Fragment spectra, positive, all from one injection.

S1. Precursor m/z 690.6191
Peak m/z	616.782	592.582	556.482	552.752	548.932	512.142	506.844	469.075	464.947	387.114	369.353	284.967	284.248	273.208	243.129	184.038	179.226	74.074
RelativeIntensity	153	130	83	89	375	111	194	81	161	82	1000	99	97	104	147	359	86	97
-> Fragments are those of a cholesteryl ester. Mass fits CE 20:4, C47H76O2, as [M+NH4]+. Eluted at 3266 s.
Peak formulas, by exact mass: 592.582: C42H74N+ loss of C5H6O2; 273.208: C18H27NO+•; 184.038: C11H6NO2+

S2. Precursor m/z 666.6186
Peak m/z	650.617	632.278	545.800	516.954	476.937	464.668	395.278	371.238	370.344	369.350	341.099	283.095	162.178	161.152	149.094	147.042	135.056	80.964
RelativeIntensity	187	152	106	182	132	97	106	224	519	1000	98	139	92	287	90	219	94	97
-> Lipid: CE 18:2 (C45H76O2, [M+NH4]+). Eluted at 3355 s.
Peak formulas, by exact mass: 369.350: C27H45+

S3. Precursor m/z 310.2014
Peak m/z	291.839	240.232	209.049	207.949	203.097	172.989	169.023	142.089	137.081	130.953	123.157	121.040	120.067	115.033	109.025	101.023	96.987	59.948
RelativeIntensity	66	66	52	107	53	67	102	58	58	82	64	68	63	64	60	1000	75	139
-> Ion formula C17H28NO4+; adduct and structure open. Eluted at 3405 s.
Peak formulas, by exact mass: 137.081: C5H13O4+ loss of C12H15N; 101.023: C4H5O3+

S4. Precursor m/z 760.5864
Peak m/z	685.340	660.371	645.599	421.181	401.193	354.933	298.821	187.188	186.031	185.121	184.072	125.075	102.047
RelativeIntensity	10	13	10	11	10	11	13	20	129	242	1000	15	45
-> phosphatidylcholine; PC 34:1; C42H82NO8P; [M+H]+. Eluted at 3104 s.
Peak formulas, by exact mass: 186.031: C7H9NO3P+; 184.072: C5H15NO4P+

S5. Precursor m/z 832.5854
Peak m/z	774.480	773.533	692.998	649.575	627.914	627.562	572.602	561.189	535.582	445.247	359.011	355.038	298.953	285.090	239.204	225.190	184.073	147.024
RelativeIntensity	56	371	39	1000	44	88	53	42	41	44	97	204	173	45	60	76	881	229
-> Fragments are those of a phosphatidylcholine. Mass fits PC 40:7, C48H82NO8P, as [M+H]+. Eluted at 3343 s.
Peak formulas, by exact mass: 773.533: C45H76NO7P+•; 649.575: C41H77O5+ loss of C7H6NO3P; 285.090: C20H13O2+; 184.073: C5H15NO4P+

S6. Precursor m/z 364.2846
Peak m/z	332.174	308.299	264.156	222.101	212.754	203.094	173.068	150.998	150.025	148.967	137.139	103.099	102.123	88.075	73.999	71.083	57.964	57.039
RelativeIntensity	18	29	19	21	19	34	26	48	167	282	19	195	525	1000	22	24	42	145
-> Ion formula C22H38NO3+; adduct and structure open. Eluted at 3123 s.
Peak formulas, by exact mass: 88.075: C4H10NO+

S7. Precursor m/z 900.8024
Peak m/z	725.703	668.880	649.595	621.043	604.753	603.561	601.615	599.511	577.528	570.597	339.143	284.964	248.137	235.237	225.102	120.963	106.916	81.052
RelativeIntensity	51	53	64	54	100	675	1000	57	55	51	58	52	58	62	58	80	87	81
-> Ion formula C57H106NO6+; adduct and structure open. Class: Glycerolipids. Eluted at 3361 s.
Peak formulas, by exact mass: 570.597: C40H76N+

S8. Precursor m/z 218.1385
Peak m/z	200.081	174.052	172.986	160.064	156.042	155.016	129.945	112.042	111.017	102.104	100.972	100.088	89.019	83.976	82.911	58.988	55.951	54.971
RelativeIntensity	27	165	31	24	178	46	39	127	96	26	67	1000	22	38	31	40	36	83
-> Ion formula C10H20NO4+; adduct and structure open. Eluted at 3205 s.

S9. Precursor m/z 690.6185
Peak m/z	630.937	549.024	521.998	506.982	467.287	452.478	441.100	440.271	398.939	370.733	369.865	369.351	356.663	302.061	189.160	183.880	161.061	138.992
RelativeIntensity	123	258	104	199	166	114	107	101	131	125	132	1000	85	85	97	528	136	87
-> cholesteryl ester; CE 20:4; C47H76O2; [M+NH4]+. The chain is known only by its carbons and double bonds. Eluted at 3379 s.
Peak formulas, by exact mass: 369.351: C27H45+

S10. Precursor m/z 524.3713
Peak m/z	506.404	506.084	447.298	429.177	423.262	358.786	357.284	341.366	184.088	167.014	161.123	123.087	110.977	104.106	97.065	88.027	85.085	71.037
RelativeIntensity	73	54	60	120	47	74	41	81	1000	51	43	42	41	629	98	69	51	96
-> Ion formula C26H55NO7P+; adduct and structure open. Eluted at 3307 s.
Peak formulas, by exact mass: 104.106: C5H14NO+; 97.065: C6H9O+

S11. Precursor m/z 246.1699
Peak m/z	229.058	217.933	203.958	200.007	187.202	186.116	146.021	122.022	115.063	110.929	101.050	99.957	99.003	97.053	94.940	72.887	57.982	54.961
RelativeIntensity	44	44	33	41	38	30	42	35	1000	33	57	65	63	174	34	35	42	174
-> Ion formula C12H24NO4+; adduct and structure open. Eluted at 3338 s.

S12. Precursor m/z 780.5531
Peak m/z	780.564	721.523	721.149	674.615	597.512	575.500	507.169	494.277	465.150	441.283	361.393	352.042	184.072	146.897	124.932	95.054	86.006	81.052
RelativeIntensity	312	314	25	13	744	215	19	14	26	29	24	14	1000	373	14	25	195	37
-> PC 36:5, C44H78NO8P, [M+H]+; phosphatidylcholine by its class-specific fragments. Eluted at 3339 s.
Peak formulas, by exact mass: 575.500: C37H67O4+; 184.072: C5H15NO4P+

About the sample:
Organism: Homo sapiens
Mass spectrometer: Orbitrap Eclipse
Sample metadata: material: plasma (NIST SRM 1950 reference material); method: MS/MS in quadrupole linear ion trap
Data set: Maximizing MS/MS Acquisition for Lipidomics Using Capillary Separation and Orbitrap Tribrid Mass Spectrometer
